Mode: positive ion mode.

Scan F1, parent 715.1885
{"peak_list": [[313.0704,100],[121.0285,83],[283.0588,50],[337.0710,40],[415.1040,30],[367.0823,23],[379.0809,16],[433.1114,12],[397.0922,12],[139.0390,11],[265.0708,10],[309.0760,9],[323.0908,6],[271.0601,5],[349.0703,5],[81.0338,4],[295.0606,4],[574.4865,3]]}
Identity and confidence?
Assigned ions: 415.1040 C21H19O9+, 337.0710 C19H13O6+, 313.0704 C17H13O6+, 121.0285 C7H5O2+. Likely formula C34H34O17 ([M+H]+, ion C34H35O17+). Likely class: Flavonoids. (p = 0.99). Retention time: 2.5 min.
Ranked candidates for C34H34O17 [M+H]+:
0.15 O=C(OCC1OC(OC2C(c3c(O)cc4oc(-c5ccc(O)cc5)cc(=O)c4c3O)OC(CO)C(O)C2O)C(O)C(O)C1O)c1ccc(O)cc1 (in silico)
0.06 O=C(OCC1OC(Oc2cc3oc(-c4ccc(O)cc4)cc(=O)c3c(O)c2C2OC(CO)C(O)C(O)C2O)C(O)C(O)C1O)c1ccc(O)cc1 (in silico)
0.79 not listed

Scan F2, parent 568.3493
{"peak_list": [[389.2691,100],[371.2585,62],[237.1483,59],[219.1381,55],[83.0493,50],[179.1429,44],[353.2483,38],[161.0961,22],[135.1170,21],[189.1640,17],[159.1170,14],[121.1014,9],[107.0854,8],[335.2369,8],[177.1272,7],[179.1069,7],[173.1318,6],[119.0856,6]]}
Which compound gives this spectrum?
Assigned ions: 389.2691 C24H37O4+, 371.2585 C24H35O3+, 237.1483 C14H21O3+. Likely formula C30H46O9 ([M+NH4]+, ion C30H50NO9+). (p = 0.94). Retention time: 2.7 min.

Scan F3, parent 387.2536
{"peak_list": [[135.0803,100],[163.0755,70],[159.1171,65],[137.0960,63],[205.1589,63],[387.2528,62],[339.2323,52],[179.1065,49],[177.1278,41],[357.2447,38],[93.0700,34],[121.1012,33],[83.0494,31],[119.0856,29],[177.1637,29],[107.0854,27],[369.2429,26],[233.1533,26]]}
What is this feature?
Peaks explained: 163.0755 C10H11O2+, 135.0803 C9H11O+. The ion is C24H35O4+. (p = 0.99). Retention time: 2.8 min.

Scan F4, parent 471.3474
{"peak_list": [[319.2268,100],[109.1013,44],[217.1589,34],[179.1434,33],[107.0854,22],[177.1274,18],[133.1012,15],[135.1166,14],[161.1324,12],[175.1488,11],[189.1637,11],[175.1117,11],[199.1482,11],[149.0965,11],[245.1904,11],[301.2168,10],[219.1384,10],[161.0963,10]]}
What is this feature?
Main product ions: 319.2268 C20H31O3+, 217.1589 C15H21O+, 109.1013 C8H13+. The ion is C30H47O4+. (p = 1.00). Retention time: 3.0 min.

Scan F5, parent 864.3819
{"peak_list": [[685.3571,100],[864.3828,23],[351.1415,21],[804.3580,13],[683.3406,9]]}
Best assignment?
No confident match or formula. Retention time: 3.0 min.

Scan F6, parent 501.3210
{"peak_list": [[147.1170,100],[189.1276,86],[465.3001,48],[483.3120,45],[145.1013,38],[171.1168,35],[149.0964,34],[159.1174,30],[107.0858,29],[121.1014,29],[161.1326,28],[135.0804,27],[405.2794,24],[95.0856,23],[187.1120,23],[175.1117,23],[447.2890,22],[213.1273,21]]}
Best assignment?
Fragments: 465.3001 C30H41O4+, 189.1276 C13H17O+, 147.1170 C11H15+. The ion is C30H45O6+. (p = 1.00). Retention time: 3.0 min.

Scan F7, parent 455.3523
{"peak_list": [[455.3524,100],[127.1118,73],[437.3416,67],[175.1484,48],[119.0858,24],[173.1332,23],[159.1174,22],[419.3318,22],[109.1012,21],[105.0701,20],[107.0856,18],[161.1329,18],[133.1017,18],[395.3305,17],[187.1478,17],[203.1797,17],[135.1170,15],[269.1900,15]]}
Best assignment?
Assigned ions: 437.3416 C30H45O2+, 175.1484 C13H19+, 173.1332 C13H17+, 159.1174 C12H15+, 127.1118 C8H15O+, 119.0858 C9H11+. Formula only (level 4): ion C30H47O3+; adduct uncertain. Retention time: 3.0 min.

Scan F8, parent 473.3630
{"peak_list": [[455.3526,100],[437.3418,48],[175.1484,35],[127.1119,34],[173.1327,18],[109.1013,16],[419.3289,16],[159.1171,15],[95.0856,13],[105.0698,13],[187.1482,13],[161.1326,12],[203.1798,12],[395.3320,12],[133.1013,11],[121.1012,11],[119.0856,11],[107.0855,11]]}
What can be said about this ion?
Main product ions: 455.3526 C30H47O3+, 437.3418 C30H45O2+, 175.1484 C13H19+, 173.1327 C13H17+, 127.1119 C8H15O+, 109.1013 C8H13+. Likely formula C30H48O4 ([M+H]+, ion C30H49O4+). (p = 0.72). Retention time: 3.0 min.

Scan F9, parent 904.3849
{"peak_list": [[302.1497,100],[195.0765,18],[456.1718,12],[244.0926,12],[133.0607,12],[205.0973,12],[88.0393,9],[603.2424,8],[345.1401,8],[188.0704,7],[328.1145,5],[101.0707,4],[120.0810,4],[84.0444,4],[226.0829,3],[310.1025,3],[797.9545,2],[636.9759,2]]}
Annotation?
No confident match or formula. Retention time: 3.1 min.

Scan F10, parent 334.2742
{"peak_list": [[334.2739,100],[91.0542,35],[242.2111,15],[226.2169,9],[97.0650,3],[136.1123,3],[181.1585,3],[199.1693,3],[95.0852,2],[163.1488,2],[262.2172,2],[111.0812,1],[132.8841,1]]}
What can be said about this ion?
Fragments: 242.2111 C14H28NO2+, 226.2169 C14H28NO+, 97.0650 C6H9O+, 91.0542 C7H7+. The ion is C21H36NO2+. (p = 0.99). Retention time: 3.1 min.

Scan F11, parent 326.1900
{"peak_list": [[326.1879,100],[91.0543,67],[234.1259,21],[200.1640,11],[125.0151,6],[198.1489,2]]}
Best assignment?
Unknown. Retention time: 3.2 min.

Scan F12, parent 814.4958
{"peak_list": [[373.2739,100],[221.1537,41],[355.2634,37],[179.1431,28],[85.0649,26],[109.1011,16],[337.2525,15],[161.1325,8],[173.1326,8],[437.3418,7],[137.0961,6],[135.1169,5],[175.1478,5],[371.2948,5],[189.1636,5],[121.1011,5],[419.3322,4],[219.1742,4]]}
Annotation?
Likely formula C42H68O14 ([M+NH4]+, ion C42H72NO14+). Likely class: Steroids and steroid derivatives. This ion alone may not settle the call. (p = 0.92). Retention time: 3.2 min.

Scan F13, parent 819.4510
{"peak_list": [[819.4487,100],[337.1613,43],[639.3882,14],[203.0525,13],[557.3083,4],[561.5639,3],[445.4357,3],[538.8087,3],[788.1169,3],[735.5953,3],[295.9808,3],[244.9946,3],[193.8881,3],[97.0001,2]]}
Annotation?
Assigned ions: 639.3882 C36H56NaO8+, 557.3083 C30H46NaO8+, 337.1613 C16H26NaO6+, 203.0525 C6H12NaO6+. Likely formula C42H68O14 ([M+Na]+, ion C42H68NaO14+). Likely class: Steroids and steroid derivatives. (p = 0.96). Retention time: 3.2 min.
Ranked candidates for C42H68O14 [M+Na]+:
0.09 CC(C)(C=CCC(C)(O)C1CCC2(C)C3CC=C4C(CCC(OC5OC(CO)C(O)C(O)C5O)C4(C)C)C3(C)C(=O)CC12C)OC1OC(CO)C(O)C(O)C1O (in silico)
0.06 CC(=CCCC(C)(O)C1CCC2(C)C3CC=C4C(CCC(OC5OC(CO)C(O)C(O)C5O)C4(C)C)C3(C)C(=O)CC12C)COC1OC(CO)C(O)C(O)C1O
0.03 Gratioside, CC(C)(OC1OC(CO)C(O)C(O)C1O)C1CCC(C)(C2CCC3(C)C4CC=C5C(CCC(OC6OC(CO)C(O)C(O)C6O)C5(C)C)C4(C)C(=O)CC23C)O1
0.82 not listed

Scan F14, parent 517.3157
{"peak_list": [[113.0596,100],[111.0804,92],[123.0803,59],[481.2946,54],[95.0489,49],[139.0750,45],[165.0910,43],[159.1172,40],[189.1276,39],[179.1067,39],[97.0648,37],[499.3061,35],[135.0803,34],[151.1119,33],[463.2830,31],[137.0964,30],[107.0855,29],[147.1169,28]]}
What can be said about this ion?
Assigned ions: 481.2946 C30H41O5+, 123.0803 C8H11O+, 113.0596 C6H9O2+, 111.0804 C7H11O+. Likely formula C30H44O7 ([M+H]+, ion C30H45O7+). Likely class: Steroids and steroid derivatives. (p = 0.76). Retention time: 3.2 min.
Ranked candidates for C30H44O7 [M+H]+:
0.14 Cucurbitacin D, CC(C)(O)C=CC(=O)C(C)(O)C1C(O)CC2(C)C3CC=C4C(CC(O)C(=O)C4(C)C)C3(C)C(=O)CC12C
0.86 not listed

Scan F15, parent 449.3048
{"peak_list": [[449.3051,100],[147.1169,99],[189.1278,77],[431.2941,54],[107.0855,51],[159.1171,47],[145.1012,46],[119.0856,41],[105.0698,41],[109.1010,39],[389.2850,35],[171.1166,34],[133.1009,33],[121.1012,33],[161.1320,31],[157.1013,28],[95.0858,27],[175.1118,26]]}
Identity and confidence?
Main product ions: 431.2941 C30H39O2+, 189.1278 C13H17O+, 159.1171 C12H15+, 147.1169 C11H15+, 145.1012 C11H13+, 107.0855 C8H11+. The ion is C30H41O3+. (p = 0.99). Retention time: 3.2 min.

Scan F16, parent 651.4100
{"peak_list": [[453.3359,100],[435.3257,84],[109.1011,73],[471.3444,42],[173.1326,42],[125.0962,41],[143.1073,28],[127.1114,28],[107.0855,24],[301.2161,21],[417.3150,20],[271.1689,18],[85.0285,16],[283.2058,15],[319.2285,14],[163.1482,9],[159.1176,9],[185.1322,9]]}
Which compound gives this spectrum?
Main product ions: 453.3359 C30H45O3+, 109.1011 C8H13+. The ion is C36H59O10+. (p = 0.98). Retention time: 3.3 min.

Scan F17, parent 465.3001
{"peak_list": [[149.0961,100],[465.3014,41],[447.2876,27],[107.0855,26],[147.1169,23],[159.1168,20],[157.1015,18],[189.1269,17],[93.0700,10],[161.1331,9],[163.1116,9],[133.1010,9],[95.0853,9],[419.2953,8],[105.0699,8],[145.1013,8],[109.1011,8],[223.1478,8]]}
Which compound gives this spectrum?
Fragment formulas: 447.2876 C30H39O3+, 149.0961 C10H13O+, 107.0855 C8H11+. The ion is C30H41O4+. (p = 1.00). Retention time: 3.3 min.

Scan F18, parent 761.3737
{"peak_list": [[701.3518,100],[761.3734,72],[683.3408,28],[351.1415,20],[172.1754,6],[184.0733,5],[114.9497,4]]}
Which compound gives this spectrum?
Likely formula C38H58O14 ([M+Na]+, ion C38H58NaO14+). Likely class: Steroids and steroid derivatives. (p = 0.98). Retention time: 3.4 min.
Ranked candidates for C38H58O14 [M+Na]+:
0.10 CC(=O)OC(C)(C)C=CC(=O)C(C)(O)C1C(O)CC2(C)C3C(O)C=C4C(CC(OC5OC(CO)C(O)C(O)C5O)C(O)C4(C)C)C3(C)C(=O)CC12C (in silico)
0.90 not listed

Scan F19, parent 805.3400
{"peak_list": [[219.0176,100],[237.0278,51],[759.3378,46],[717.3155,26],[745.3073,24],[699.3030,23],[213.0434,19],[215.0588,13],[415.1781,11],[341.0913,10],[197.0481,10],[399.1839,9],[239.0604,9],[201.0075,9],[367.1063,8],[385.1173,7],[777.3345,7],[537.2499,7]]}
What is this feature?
Not annotated. Retention time: 3.5 min.

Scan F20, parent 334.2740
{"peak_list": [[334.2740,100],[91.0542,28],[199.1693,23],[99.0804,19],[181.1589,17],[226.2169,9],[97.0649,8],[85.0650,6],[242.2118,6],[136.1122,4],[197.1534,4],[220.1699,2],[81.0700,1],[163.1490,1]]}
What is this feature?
Peaks explained: 226.2169 C14H28NO+, 199.1693 C12H23O2+, 181.1589 C12H21O+, 99.0804 C6H11O+, 97.0649 C6H9O+, 91.0542 C7H7+. The ion is C21H36NO2+. (p = 0.99). Retention time: 3.5 min.

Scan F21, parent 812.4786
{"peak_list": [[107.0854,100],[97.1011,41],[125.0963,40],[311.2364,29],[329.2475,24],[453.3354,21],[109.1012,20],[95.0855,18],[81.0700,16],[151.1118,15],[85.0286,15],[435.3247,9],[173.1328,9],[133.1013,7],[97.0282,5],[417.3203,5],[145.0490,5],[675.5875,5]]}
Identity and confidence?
Fragments: 107.0854 C8H11+, 97.1011 C7H13+. Likely formula C42H66O14 ([M+NH4]+, ion C42H70NO14+). (p = 0.99). Retention time: 3.5 min.

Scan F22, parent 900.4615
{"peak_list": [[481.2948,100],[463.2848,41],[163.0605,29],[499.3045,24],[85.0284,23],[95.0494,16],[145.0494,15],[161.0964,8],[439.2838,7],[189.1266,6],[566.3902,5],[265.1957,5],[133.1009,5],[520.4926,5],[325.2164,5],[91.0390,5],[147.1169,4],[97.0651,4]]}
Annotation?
Fragment formulas: 499.3045 C30H43O6+, 481.2948 C30H41O5+, 463.2848 C30H39O4+, 163.0605 C6H11O5+. Likely formula C44H66O18 ([M+NH4]+, ion C44H70NO18+). Likely class: Steroids and steroid derivatives. (p = 0.94). Retention time: 3.6 min.
Ranked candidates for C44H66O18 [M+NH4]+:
0.06 CC(=O)OC(C)(C)C=CC(=O)C(C)(O)C1C(O)CC2(C)C3CC=C4C(CC(OC5OC(CO)C(O)C(O)C5OC5OC(CO)C(O)C(O)C5O)C(=O)C4(C)C)C3(C)C(=O)CC12C (in silico)
0.04 CC(=O)OC(C)(C)C=CC(=O)C(C)(O)C1C(O)CC2(C)C3CC=C4C(CC(OC5OC(CO)C(OC6OC(CO)C(O)C(O)C6O)C(O)C5O)C(=O)C4(C)C)C3(C)C(=O)CC12C (in silico)
0.90 not listed

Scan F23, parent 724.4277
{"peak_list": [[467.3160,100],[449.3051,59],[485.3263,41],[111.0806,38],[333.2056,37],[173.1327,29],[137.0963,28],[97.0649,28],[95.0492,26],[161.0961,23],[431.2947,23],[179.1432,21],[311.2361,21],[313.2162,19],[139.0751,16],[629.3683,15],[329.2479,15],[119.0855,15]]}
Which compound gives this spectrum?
Likely formula C38H58O12 ([M+NH4]+, ion C38H62NO12+). Likely class: Steroids and steroid derivatives. (p = 1.00). Retention time: 3.6 min.
Ranked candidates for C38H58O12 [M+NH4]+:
0.07 CC(=O)OC(C)(C)C=CC(=O)C(C)(O)C1CCC2(C)C3CC=C4C(CC(OC5OC(CO)C(O)C(O)C5O)C(O)C4(C)C)C3(C)C(=O)CC12C
0.04 CC(=O)OC(C)(C)C=CC(=O)C(C)(O)C1C(O)CC2(C)C3CC=C4C(CC(OC5OC(CO)C(O)C(O)C5O)C(=O)C4(C)C)C3(C)CCC12C (in silico)
0.03 CC(=O)OC(C)(C)C=CC(=O)C(C)(O)C1C(O)CC2(C)C3CC=C4C(CCC(OC5OC(CO)C(O)C(O)C5O)C4(C)C)C3(C)C(=O)CC12C (in silico)
0.86 not listed

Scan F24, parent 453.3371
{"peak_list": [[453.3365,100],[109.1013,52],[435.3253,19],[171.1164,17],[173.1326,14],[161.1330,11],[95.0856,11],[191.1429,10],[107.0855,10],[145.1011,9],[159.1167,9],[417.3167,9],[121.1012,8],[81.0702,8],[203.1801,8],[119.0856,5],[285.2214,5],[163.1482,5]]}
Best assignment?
Peaks explained: 435.3253 C30H43O2+, 171.1164 C13H15+, 109.1013 C8H13+. The ion is C30H45O3+. (p = 1.00). Retention time: 3.6 min.

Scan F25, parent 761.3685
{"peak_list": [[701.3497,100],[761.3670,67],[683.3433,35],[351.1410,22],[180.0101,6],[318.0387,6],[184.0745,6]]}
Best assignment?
Not annotated. Retention time: 3.7 min.

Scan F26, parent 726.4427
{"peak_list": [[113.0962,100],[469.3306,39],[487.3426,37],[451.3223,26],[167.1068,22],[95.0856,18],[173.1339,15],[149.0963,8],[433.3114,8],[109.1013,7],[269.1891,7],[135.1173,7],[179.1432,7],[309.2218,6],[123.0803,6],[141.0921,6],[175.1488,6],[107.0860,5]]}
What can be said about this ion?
Peaks explained: 469.3306 C30H45O4+, 113.0962 C7H13O+. Likely formula C38H60O12 ([M+NH4]+, ion C38H64NO12+). Likely class: Steroids and steroid derivatives. (p = 0.99). Retention time: 3.7 min.
Ranked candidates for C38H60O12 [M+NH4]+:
0.13 CC(=O)OC(C)(C)CCC(=O)C(C)(O)C1C(O)CC2(C)C3CC=C4C(CC(OC5OC(CO)C(O)C(O)C5O)C(=O)C4(C)C)C3(C)CCC12C (in silico)
0.06 CC(=O)OC(C)(C)CCC(=O)C(C)(O)C1C(O)CC2(C)C3CC=C4C(CCC(OC5OC(CO)C(O)C(O)C5O)C4(C)C)C3(C)C(=O)CC12C (in silico)
0.81 not listed

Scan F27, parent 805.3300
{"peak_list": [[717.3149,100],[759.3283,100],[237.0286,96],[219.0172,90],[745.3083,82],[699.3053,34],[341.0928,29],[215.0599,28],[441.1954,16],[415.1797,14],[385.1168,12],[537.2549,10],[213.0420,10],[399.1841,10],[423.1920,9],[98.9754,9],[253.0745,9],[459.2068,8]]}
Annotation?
No annotation. Retention time: 3.7 min.

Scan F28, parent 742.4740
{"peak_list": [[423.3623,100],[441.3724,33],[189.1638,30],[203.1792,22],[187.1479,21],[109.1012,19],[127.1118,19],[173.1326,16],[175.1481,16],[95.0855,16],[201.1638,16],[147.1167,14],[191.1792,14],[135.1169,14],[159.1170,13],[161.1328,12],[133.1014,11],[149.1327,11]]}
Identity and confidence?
Main product ions: 441.3724 C30H49O2+, 423.3623 C30H47O+, 189.1638 C14H21+. Likely formula C39H64O12 ([M+NH4]+, ion C39H68NO12+). (p = 0.95). Retention time: 3.9 min.

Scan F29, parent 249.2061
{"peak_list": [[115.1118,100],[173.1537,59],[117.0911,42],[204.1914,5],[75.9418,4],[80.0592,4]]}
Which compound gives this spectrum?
Assigned ions: 173.1537 C10H21O2+, 117.0911 C6H13O2+, 115.1118 C7H15O+. Likely formula C13H28O4 ([M+H]+, ion C13H29O4+). Likely class: Organooxygen compounds. (p = 0.98). Retention time: 4.0 min.
Ranked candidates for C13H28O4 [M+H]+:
0.30 Tri(propylene glycol) butyl ether, CCCCOCC(C)OCC(C)OCC(C)O
0.08 2-[2-(2-butoxypropoxy)propoxy]propan-1-ol, CCCCOC(C)COC(C)COC(C)CO
0.04 1-[1-(2-butoxypropoxy)propan-2-yloxy]propan-2-ol, CCCCOC(C)COCC(C)OCC(C)O
0.58 not listed

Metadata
Organism or sample type: Cucumis melo
MS platform: Q Exactive
Study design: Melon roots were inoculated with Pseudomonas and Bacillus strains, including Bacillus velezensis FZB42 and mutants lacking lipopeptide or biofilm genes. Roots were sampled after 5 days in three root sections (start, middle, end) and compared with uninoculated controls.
Treatment: Pseudomonas 1606 plus Bacillus FZB42
Material: root, start section
Time: 5 days
Dataset: bacterized roots
Accession: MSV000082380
